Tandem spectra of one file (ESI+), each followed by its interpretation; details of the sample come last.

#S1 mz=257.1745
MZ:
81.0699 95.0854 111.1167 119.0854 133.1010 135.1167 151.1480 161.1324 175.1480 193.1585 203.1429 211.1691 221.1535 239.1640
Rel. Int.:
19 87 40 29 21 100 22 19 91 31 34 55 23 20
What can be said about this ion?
Ion formula C14H25O4+; adduct and structure open. Elutes at 7.1 min.
Annotated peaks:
- 239.1640 = C14H23O3+ (loss of H2O)
- 221.1535 = C14H21O2+ (loss of 2 H2O)
- 211.1691 = C13H23O2+ (loss of CH2O2)
- 203.1429 = C14H19O+ (loss of 3 H2O)
- 193.1585 = C13H21O+ (loss of CH2O2 + H2O)
- 175.1480 = C13H19+ (loss of CH6O4)
- 161.1324 = C12H17+ (loss of C2H8O4)
- 151.1480 = C11H19+
- 135.1167 = C10H15+
- 119.0854 = C9H11+
- 111.1167 = C8H15+
- 95.0854 = C7H11+
- 81.0699 = C6H9+

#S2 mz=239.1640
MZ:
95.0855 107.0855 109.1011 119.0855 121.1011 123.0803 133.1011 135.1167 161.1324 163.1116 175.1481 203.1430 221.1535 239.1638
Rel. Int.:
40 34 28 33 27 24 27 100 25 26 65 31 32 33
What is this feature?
Ion formula C14H23O3+; adduct and structure open. May be an in-source fragment of S1. Elutes at 7.1 min.
Annotated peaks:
- 239.1638 = C14H23O3+ precursor
- 221.1535 = C14H21O2+ (loss of H2O)
- 203.1430 = C14H19O+ (loss of 2 H2O)
- 175.1481 = C13H19+ (loss of CH2O2 + H2O)
- 163.1116 = C11H15O+ (loss of C3H8O2)
- 161.1324 = C12H17+ (loss of C2H6O3)
- 135.1167 = C10H15+
- 119.0855 = C9H11+
- 109.1011 = C8H13+
- 107.0855 = C8H11+
- 95.0855 = C7H11+

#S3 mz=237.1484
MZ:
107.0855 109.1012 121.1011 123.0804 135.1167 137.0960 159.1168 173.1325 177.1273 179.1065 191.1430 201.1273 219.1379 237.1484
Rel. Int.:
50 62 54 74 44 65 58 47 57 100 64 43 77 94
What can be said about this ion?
Ion formula C14H21O3+; adduct and structure open. Elutes at 7.1 min.
Annotated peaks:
- 237.1484 = C14H21O3+ precursor
- 219.1379 = C14H19O2+ (loss of H2O)
- 201.1273 = C14H17O+ (loss of 2 H2O)
- 191.1430 = C13H19O+ (loss of CH2O2)
- 179.1065 = C11H15O2+ (loss of C3H6O)
- 177.1273 = C12H17O+ (loss of C2H4O2)
- 173.1325 = C13H17+ (loss of CH2O2 + H2O)
- 159.1168 = C12H15+ (loss of C2H6O3)
- 135.1167 = C10H15+
- 109.1012 = C8H13+
- 107.0855 = C8H11+

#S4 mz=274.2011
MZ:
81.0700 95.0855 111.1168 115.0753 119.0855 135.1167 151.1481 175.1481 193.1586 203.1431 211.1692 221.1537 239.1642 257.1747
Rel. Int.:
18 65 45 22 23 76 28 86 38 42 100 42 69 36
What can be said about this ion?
Ion C14H28NO4+, likely [M+NH4]+ of C14H24O4; structure open. Elutes at 7.1 min.
Annotated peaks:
- 257.1747 = C14H25O4+ (loss of NH3)
- 239.1642 = C14H23O3+ (loss of H2O + NH3)
- 221.1537 = C14H21O2+ (loss of 2 H2O + NH3)
- 211.1692 = C13H23O2+ (loss of CH5NO2)
- 203.1431 = C14H19O+ (loss of H9NO3)
- 193.1586 = C13H21O+ (loss of CH7NO3)
- 175.1481 = C13H19+ (loss of CH9NO4)
- 151.1481 = C11H19+
- 135.1167 = C10H15+
- 119.0855 = C9H11+
- 115.0753 = C6H11O2+
- 111.1168 = C8H15+
- 95.0855 = C7H11+
- 81.0700 = C6H9+

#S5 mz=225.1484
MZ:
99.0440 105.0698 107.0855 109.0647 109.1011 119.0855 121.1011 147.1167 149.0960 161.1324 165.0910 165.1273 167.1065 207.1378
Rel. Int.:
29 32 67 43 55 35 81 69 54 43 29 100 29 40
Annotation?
Ion formula C13H21O3+; adduct and structure open. May be an in-source fragment. Elutes at 7.1 min.
Annotated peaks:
- 207.1378 = C13H19O2+ (loss of H2O)
- 167.1065 = C10H15O2+ (loss of C3H6O)
- 165.1273 = C11H17O+ (loss of C2H4O2)
- 165.0910 = C10H13O2+ (loss of C3H8O)
- 161.1324 = C12H17+ (loss of CH2O2 + H2O)
- 149.0960 = C10H13O+ (loss of C3H8O2)
- 147.1167 = C11H15+ (loss of C2H6O3)
- 119.0855 = C9H11+
- 109.1011 = C8H13+
- 109.0647 = C7H9O+
- 107.0855 = C8H11+
- 105.0698 = C8H9+
- 99.0440 = C5H7O2+

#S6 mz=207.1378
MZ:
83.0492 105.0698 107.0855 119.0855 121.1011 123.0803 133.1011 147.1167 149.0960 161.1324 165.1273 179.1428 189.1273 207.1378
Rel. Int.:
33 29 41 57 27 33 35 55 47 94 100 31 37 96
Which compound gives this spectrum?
Ion formula C13H19O2+; adduct and structure open. Elutes at 7.1 min.
Annotated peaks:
- 207.1378 = C13H19O2+ precursor
- 189.1273 = C13H17O+ (loss of H2O)
- 179.1428 = C12H19O+ (loss of CO)
- 165.1273 = C11H17O+ (loss of C2H2O)
- 161.1324 = C12H17+ (loss of CH2O2)
- 149.0960 = C10H13O+ (loss of C3H6O)
- 147.1167 = C11H15+ (loss of C2H4O2)
- 119.0855 = C9H11+ (loss of C4H8O2)
- 107.0855 = C8H11+
- 105.0698 = C8H9+
- 83.0492 = C5H7O+

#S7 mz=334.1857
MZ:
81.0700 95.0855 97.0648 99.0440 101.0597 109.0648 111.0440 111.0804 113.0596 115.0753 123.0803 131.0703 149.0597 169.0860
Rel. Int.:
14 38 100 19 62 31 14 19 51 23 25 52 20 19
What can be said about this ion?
Ion C15H28NO7+, likely [M+NH4]+ of C15H24O7; structure open. Elutes at 7.1 min.
Annotated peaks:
- 169.0860 = C9H13O3+
- 149.0597 = C9H9O2+
- 131.0703 = C6H11O3+
- 115.0753 = C6H11O2+
- 113.0596 = C6H9O2+
- 111.0804 = C7H11O+
- 111.0440 = C6H7O2+
- 109.0648 = C7H9O+
- 101.0597 = C5H9O2+
- 99.0440 = C5H7O2+
- 97.0648 = C6H9O+
- 95.0855 = C7H11+
- 81.0700 = C6H9+
Possible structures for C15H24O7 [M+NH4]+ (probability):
- CC1(C)OCC(C2OC(C)(C)OC2C2OC(C)(C)OC2=O)O1: 0.11
- none of these: 0.89

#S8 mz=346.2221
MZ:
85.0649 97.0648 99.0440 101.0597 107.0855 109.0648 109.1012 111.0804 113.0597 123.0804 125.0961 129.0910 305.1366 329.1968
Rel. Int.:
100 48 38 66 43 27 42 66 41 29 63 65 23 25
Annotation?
Ion C17H32NO6+, likely [M+NH4]+ of C17H28O6; structure open. Elutes at 7.1 min.
Annotated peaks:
- 329.1968 = C17H29O6+ (loss of NH3)
- 129.0910 = C7H13O2+
- 125.0961 = C8H13O+
- 113.0597 = C6H9O2+
- 111.0804 = C7H11O+
- 109.1012 = C8H13+
- 109.0648 = C7H9O+
- 107.0855 = C8H11+
- 101.0597 = C5H9O2+
- 99.0440 = C5H7O2+
- 97.0648 = C6H9O+
- 85.0649 = C5H9O+

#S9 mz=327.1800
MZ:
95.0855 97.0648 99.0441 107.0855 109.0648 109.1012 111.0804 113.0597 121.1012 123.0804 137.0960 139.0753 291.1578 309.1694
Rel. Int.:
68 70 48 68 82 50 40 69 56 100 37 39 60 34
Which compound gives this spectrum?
Ion formula C17H27O6+; adduct and structure open. Elutes at 7.2 min.
Annotated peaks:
- 309.1694 = C17H25O5+ (loss of H2O)
- 139.0753 = C8H11O2+
- 113.0597 = C6H9O2+
- 111.0804 = C7H11O+
- 109.1012 = C8H13+
- 109.0648 = C7H9O+
- 107.0855 = C8H11+
- 99.0441 = C5H7O2+
- 97.0648 = C6H9O+
- 95.0855 = C7H11+

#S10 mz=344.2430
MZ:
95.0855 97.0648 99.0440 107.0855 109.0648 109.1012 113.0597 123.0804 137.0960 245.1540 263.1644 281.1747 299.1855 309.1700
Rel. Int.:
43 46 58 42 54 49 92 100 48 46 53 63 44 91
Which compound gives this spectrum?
Ion formula C18H34NO5+; adduct and structure open. Elutes at 7.2 min.
Annotated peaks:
- 299.1855 = C16H27O5+ (loss of C2H7N)
- 281.1747 = C16H25O4+ (loss of C2H9NO)
- 263.1644 = C16H23O3+ (loss of C2H11NO2)
- 245.1540 = C16H21O2+ (loss of C2H13NO3)
- 113.0597 = C6H9O2+
- 109.1012 = C8H13+
- 109.0648 = C7H9O+
- 107.0855 = C8H11+
- 99.0440 = C5H7O2+
- 97.0648 = C6H9O+
- 95.0855 = C7H11+

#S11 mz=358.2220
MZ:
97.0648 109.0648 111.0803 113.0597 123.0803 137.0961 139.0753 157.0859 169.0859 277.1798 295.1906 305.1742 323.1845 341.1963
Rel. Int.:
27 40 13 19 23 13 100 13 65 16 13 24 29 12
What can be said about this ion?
Ion C18H32NO6+, likely [M+NH4]+ of C18H28O6; structure open. Elutes at 7.2 min.
Annotated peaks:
- 341.1963 = C18H29O6+ (loss of NH3)
- 323.1845 = C18H27O5+ (loss of H2O + NH3)
- 305.1742 = C18H25O4+ (loss of 2 H2O + NH3)
- 295.1906 = C17H27O4+ (loss of CH5NO2)
- 277.1798 = C17H25O3+ (loss of CH7NO3)
- 169.0859 = C9H13O3+
- 157.0859 = C8H13O3+
- 139.0753 = C8H11O2+
- 113.0597 = C6H9O2+
- 111.0803 = C7H11O+
- 109.0648 = C7H9O+
- 97.0648 = C6H9O+

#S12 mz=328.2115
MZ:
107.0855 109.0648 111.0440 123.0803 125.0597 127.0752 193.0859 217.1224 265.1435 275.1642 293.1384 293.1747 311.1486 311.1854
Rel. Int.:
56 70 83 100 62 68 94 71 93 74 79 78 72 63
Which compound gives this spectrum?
Ion C17H30NO5+, likely [M+NH4]+ of C17H26O5; structure open. Elutes at 7.3 min.
Annotated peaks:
- 311.1854 = C17H27O5+ (loss of NH3)
- 293.1747 = C17H25O4+ (loss of H2O + NH3)
- 275.1642 = C17H23O3+ (loss of 2 H2O + NH3)
- 265.1435 = C15H21O4+ (loss of C2H9NO)
- 217.1224 = C14H17O2+
- 127.0752 = C7H11O2+
- 125.0597 = C7H9O2+
- 111.0440 = C6H7O2+
- 109.0648 = C7H9O+
- 107.0855 = C8H11+

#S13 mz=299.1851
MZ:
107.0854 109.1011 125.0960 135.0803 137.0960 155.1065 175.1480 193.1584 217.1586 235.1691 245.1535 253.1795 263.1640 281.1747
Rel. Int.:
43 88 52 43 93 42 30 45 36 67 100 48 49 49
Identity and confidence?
Ion formula C16H27O5+; adduct and structure open. Elutes at 7.3 min.
Annotated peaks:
- 281.1747 = C16H25O4+ (loss of H2O)
- 263.1640 = C16H23O3+ (loss of 2 H2O)
- 253.1795 = C15H25O3+ (loss of CH2O2)
- 245.1535 = C16H21O2+ (loss of 3 H2O)
- 235.1691 = C15H23O2+ (loss of CH2O2 + H2O)
- 217.1586 = C15H21O+ (loss of CH6O4)
- 193.1584 = C13H21O+
- 175.1480 = C13H19+
- 155.1065 = C9H15O2+
- 135.0803 = C9H11O+
- 125.0960 = C8H13O+
- 109.1011 = C8H13+
- 107.0854 = C8H11+

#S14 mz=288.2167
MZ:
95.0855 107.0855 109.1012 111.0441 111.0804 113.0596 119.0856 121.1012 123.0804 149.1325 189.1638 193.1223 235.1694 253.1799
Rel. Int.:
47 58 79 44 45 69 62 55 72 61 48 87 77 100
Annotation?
Ion formula C15H30NO4+; adduct and structure open. Elutes at 7.3 min.
Annotated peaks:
- 253.1799 = C15H25O3+ (loss of H2O + NH3)
- 235.1694 = C15H23O2+ (loss of 2 H2O + NH3)
- 193.1223 = C12H17O2+ (loss of C3H13NO2)
- 189.1638 = C14H21+ (loss of CH9NO4)
- 149.1325 = C11H17+
- 119.0856 = C9H11+
- 113.0596 = C6H9O2+
- 111.0804 = C7H11O+
- 111.0441 = C6H7O2+
- 109.1012 = C8H13+
- 107.0855 = C8H11+
- 95.0855 = C7H11+

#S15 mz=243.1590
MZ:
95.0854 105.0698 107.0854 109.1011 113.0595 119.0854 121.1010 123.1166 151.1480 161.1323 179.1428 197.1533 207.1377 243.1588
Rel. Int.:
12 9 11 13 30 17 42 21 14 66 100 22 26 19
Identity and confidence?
Ion formula C13H23O4+; adduct and structure open. Elutes at 7.3 min.
Annotated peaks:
- 243.1588 = C13H23O4+ precursor
- 207.1377 = C13H19O2+ (loss of 2 H2O)
- 197.1533 = C12H21O2+ (loss of CH2O2)
- 179.1428 = C12H19O+ (loss of CH2O2 + H2O)
- 161.1323 = C12H17+ (loss of CH6O4)
- 151.1480 = C11H19+ (loss of C2H4O4)
- 119.0854 = C9H11+
- 113.0595 = C6H9O2+
- 109.1011 = C8H13+
- 107.0854 = C8H11+
- 105.0698 = C8H9+
- 95.0854 = C7H11+

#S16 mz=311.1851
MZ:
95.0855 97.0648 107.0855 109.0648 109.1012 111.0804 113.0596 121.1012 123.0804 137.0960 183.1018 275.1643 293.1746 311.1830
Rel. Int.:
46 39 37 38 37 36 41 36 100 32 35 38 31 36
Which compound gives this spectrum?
Ion formula C17H27O5+; adduct and structure open. Another ion of the same compound would help confirm this. Elutes at 7.4 min.
Annotated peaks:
- 311.1830 = C17H27O5+ precursor
- 293.1746 = C17H25O4+ (loss of H2O)
- 275.1643 = C17H23O3+ (loss of 2 H2O)
- 183.1018 = C10H15O3+
- 113.0596 = C6H9O2+
- 111.0804 = C7H11O+
- 109.1012 = C8H13+
- 109.0648 = C7H9O+
- 107.0855 = C8H11+
- 97.0648 = C6H9O+
- 95.0855 = C7H11+

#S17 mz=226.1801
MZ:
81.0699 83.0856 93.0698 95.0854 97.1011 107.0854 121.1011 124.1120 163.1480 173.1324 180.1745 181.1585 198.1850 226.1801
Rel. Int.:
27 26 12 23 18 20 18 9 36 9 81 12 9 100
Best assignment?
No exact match. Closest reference: Brassylic acid, O=C(O)CCCCCCCCCCCC(=O)O ([M+H-H2O]+ 227.1642), shifted by -0.9840 (+HN -O). That gives C13H24NO2+. Suggests O replaced by NH (such as acid to amide). The scaffold is a hypothesis. Elutes at 7.4 min.
Annotated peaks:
- 226.1801 = C13H24NO2+ precursor
- 181.1585 = C12H21O+ (loss of CH3NO)
- 180.1745 = C12H22N+ (loss of CH2O2)
- 173.1324 = C13H17+ (loss of 2 H2O + NH3)
- 163.1480 = C12H19+ (loss of CH5NO2)
- 124.1120 = C8H14N+
- 107.0854 = C8H11+
- 97.1011 = C7H13+
- 95.0854 = C7H11+
- 93.0698 = C7H9+
- 83.0856 = C6H11+
- 81.0699 = C6H9+

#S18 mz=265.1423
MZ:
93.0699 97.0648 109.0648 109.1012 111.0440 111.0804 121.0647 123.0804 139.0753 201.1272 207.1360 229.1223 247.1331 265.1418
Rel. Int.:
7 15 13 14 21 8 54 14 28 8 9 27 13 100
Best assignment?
Ion formula C15H21O4+; adduct and structure open. Elutes at 7.4 min.
Annotated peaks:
- 265.1418 = C15H21O4+ precursor
- 247.1331 = C15H19O3+ (loss of H2O)
- 229.1223 = C15H17O2+ (loss of 2 H2O)
- 201.1272 = C14H17O+ (loss of CH2O2 + H2O)
- 139.0753 = C8H11O2+
- 121.0647 = C8H9O+
- 111.0804 = C7H11O+
- 111.0440 = C6H7O2+
- 109.1012 = C8H13+
- 109.0648 = C7H9O+
- 97.0648 = C6H9O+
- 93.0699 = C7H9+

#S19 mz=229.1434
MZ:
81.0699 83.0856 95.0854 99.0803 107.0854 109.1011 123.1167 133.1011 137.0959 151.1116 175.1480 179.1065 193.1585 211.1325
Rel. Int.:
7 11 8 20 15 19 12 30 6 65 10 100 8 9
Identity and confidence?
Ion C12H21O4+, likely [M+H]+ of C12H20O4; structure open. Elutes at 7.4 min.
Annotated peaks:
- 211.1325 = C12H19O3+ (loss of H2O)
- 179.1065 = C11H15O2+ (loss of CH6O2)
- 151.1116 = C10H15O+ (loss of C2H6O3)
- 109.1011 = C8H13+
- 107.0854 = C8H11+
- 99.0803 = C6H11O+
- 95.0854 = C7H11+
- 83.0856 = C6H11+
- 81.0699 = C6H9+

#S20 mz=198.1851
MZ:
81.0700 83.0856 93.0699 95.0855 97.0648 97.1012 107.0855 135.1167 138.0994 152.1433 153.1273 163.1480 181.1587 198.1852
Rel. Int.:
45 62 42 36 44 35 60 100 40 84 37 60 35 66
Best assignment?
Ion C12H24NO+, likely [M+H]+ of C12H23NO; structure open. Elutes at 7.4 min.
Annotated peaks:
- 198.1852 = C12H24NO+ precursor
- 181.1587 = C12H21O+ (loss of NH3)
- 163.1480 = C12H19+ (loss of H2O + NH3)
- 153.1273 = C10H17O+ (loss of C2H7N)
- 152.1433 = C10H18N+ (loss of C2H6O)
- 135.1167 = C10H15+ (loss of C2H9NO)
- 107.0855 = C8H11+ (loss of C4H13NO)
- 97.1012 = C7H13+
- 97.0648 = C6H9O+
- 95.0855 = C7H11+
- 93.0699 = C7H9+
- 83.0856 = C6H11+
- 81.0700 = C6H9+

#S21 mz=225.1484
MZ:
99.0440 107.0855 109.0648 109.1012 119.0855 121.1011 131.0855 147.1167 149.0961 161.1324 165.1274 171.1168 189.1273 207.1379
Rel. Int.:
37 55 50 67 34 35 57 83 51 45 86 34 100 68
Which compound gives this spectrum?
Ion C13H21O3+, likely [M+H]+ of C13H20O3; structure open. Elutes at 7.5 min.
Annotated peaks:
- 207.1379 = C13H19O2+ (loss of H2O)
- 189.1273 = C13H17O+ (loss of 2 H2O)
- 171.1168 = C13H15+ (loss of 3 H2O)
- 165.1274 = C11H17O+ (loss of C2H4O2)
- 161.1324 = C12H17+ (loss of CH2O2 + H2O)
- 149.0961 = C10H13O+ (loss of C3H8O2)
- 147.1167 = C11H15+ (loss of C2H6O3)
- 131.0855 = C10H11+ (loss of C3H10O3)
- 119.0855 = C9H11+
- 109.1012 = C8H13+
- 109.0648 = C7H9O+
- 107.0855 = C8H11+
- 99.0440 = C5H7O2+

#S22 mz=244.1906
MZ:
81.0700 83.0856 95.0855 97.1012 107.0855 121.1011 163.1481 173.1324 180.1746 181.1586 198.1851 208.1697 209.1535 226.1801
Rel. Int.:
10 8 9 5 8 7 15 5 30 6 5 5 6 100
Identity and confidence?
Ion C13H26NO3+, likely [M+H]+ of C13H25NO3; structure open. Elutes at 7.5 min.
Annotated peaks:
- 226.1801 = C13H24NO2+ (loss of H2O)
- 209.1535 = C13H21O2+ (loss of H2O + NH3)
- 208.1697 = C13H22NO+ (loss of 2 H2O)
- 198.1851 = C12H24NO+ (loss of CH2O2)
- 181.1586 = C12H21O+ (loss of CH5NO2)
- 180.1746 = C12H22N+ (loss of CH2O2 + H2O)
- 173.1324 = C13H17+ (loss of H9NO3)
- 163.1481 = C12H19+ (loss of CH7NO3)
- 107.0855 = C8H11+
- 97.1012 = C7H13+
- 95.0855 = C7H11+
- 83.0856 = C6H11+
- 81.0700 = C6H9+
Possible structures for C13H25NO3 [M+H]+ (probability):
- 13-amino-13-oxotridecanoic acid, NC(=O)CCCCCCCCCCCC(=O)O (in silico): 0.21
- none of these: 0.79

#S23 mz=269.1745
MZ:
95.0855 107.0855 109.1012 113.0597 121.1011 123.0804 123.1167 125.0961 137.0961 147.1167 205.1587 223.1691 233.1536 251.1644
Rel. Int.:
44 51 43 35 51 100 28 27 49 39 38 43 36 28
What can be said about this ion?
Ion formula C15H25O4+; adduct and structure open. Elutes at 7.5 min.
Annotated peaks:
- 251.1644 = C15H23O3+ (loss of H2O)
- 233.1536 = C15H21O2+ (loss of 2 H2O)
- 223.1691 = C14H23O2+ (loss of CH2O2)
- 205.1587 = C14H21O+ (loss of CH2O2 + H2O)
- 147.1167 = C11H15+
- 125.0961 = C8H13O+
- 113.0597 = C6H9O2+
- 109.1012 = C8H13+
- 107.0855 = C8H11+
- 95.0855 = C7H11+

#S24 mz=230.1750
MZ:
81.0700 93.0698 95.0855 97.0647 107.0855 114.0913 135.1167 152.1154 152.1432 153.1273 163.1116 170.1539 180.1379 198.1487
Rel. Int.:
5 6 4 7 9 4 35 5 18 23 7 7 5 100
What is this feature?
Ion C12H24NO3+, likely [M+H]+ of C12H23NO3; structure open. Elutes at 7.5 min.
Annotated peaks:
- 198.1487 = C11H20NO2+ (loss of CH4O)
- 180.1379 = C11H18NO+ (loss of CH6O2)
- 170.1539 = C10H20NO+ (loss of C2H4O2)
- 163.1116 = C11H15O+ (loss of CH9NO2)
- 153.1273 = C10H17O+ (loss of C2H7NO2)
- 152.1432 = C10H18N+ (loss of C2H6O3)
- 135.1167 = C10H15+ (loss of C2H9NO3)
- 114.0913 = C6H12NO+
- 107.0855 = C8H11+
- 97.0647 = C6H9O+
- 95.0855 = C7H11+
- 93.0698 = C7H9+
- 81.0700 = C6H9+

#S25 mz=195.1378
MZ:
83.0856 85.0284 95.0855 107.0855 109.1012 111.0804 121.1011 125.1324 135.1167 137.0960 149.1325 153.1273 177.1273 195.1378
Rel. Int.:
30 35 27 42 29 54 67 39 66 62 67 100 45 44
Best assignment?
Ion C12H19O2+, likely [M+H]+ of C12H18O2; structure open. Elutes at 7.5 min.
Annotated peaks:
- 195.1378 = C12H19O2+ precursor
- 177.1273 = C12H17O+ (loss of H2O)
- 153.1273 = C10H17O+ (loss of C2H2O)
- 149.1325 = C11H17+ (loss of CH2O2)
- 135.1167 = C10H15+ (loss of C2H4O2)
- 125.1324 = C9H17+ (loss of C3H2O2)
- 111.0804 = C7H11O+ (loss of C5H8O)
- 109.1012 = C8H13+ (loss of C4H6O2)
- 107.0855 = C8H11+ (loss of C4H8O2)
- 95.0855 = C7H11+
- 85.0284 = C4H5O2+
- 83.0856 = C6H11+

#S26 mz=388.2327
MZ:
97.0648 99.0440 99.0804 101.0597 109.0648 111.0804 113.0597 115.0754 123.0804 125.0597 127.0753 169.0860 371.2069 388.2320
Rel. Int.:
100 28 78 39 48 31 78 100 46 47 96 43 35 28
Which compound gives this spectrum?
Ion C19H34NO7+, likely [M+NH4]+ of C19H30O7; structure open. Elutes at 7.5 min.
Annotated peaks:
- 388.2320 = C19H34NO7+ precursor
- 371.2069 = C19H31O7+ (loss of NH3)
- 169.0860 = C9H13O3+
- 127.0753 = C7H11O2+
- 125.0597 = C7H9O2+
- 115.0754 = C6H11O2+
- 113.0597 = C6H9O2+
- 111.0804 = C7H11O+
- 109.0648 = C7H9O+
- 101.0597 = C5H9O2+
- 99.0804 = C6H11O+
- 99.0440 = C5H7O2+
- 97.0648 = C6H9O+

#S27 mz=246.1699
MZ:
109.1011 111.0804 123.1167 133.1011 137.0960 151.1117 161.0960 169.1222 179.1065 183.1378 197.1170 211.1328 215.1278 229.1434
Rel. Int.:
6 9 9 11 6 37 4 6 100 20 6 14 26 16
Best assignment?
Ion formula C12H24NO4+; adduct and structure open. Elutes at 7.6 min.
Annotated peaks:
- 229.1434 = C12H21O4+ (loss of NH3)
- 215.1278 = C11H19O4+ (loss of CH5N)
- 211.1328 = C12H19O3+ (loss of H2O + NH3)
- 197.1170 = C11H17O3+ (loss of CH7NO)
- 183.1378 = C11H19O2+ (loss of CH5NO2)
- 179.1065 = C11H15O2+ (loss of CH9NO2)
- 169.1222 = C10H17O2+ (loss of C2H7NO2)
- 151.1117 = C10H15O+ (loss of C2H9NO3)
- 111.0804 = C7H11O+
- 109.1011 = C8H13+

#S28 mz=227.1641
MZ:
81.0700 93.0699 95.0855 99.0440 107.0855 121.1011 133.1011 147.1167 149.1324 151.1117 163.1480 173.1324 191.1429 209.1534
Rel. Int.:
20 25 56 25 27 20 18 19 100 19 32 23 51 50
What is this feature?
Ion formula C13H23O3+; adduct and structure open. Elutes at 7.6 min.
Annotated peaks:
- 209.1534 = C13H21O2+ (loss of H2O)
- 191.1429 = C13H19O+ (loss of 2 H2O)
- 173.1324 = C13H17+ (loss of 3 H2O)
- 163.1480 = C12H19+ (loss of CH2O2 + H2O)
- 151.1117 = C10H15O+ (loss of C3H8O2)
- 149.1324 = C11H17+ (loss of C2H6O3)
- 147.1167 = C11H15+ (loss of C2H8O3)
- 107.0855 = C8H11+
- 99.0440 = C5H7O2+
- 95.0855 = C7H11+
- 93.0699 = C7H9+
- 81.0700 = C6H9+

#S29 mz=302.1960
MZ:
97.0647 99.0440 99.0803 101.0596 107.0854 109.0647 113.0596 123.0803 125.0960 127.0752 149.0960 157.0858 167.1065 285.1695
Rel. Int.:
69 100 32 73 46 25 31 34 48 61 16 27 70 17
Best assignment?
Ion formula C15H28NO5+; adduct and structure open. Elutes at 7.6 min.
Annotated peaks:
- 285.1695 = C15H25O5+ (loss of NH3)
- 167.1065 = C10H15O2+
- 157.0858 = C8H13O3+
- 149.0960 = C10H13O+
- 127.0752 = C7H11O2+
- 125.0960 = C8H13O+
- 113.0596 = C6H9O2+
- 109.0647 = C7H9O+
- 107.0854 = C8H11+
- 101.0596 = C5H9O2+
- 99.0803 = C6H11O+
- 99.0440 = C5H7O2+
- 97.0647 = C6H9O+

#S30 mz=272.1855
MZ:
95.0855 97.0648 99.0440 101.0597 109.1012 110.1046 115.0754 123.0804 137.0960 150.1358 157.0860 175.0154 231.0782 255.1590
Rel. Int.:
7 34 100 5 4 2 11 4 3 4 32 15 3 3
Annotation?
Ion C14H26NO4+, likely [M+NH4]+ of C14H22O4; structure open. Elutes at 7.6 min.
Annotated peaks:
- 157.0860 = C8H13O3+
- 115.0754 = C6H11O2+
- 109.1012 = C8H13+
- 101.0597 = C5H9O2+
- 99.0440 = C5H7O2+
- 97.0648 = C6H9O+
- 95.0855 = C7H11+

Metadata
Source given for the study: environmental samples
Acquired on: Q Exactive
Extract: solid phase extraction (PPL), methanol
Method: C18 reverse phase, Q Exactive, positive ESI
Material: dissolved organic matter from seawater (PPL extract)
Study: Lab ETNP 2017 and 2018
Tags: DOM, marine metabolomes
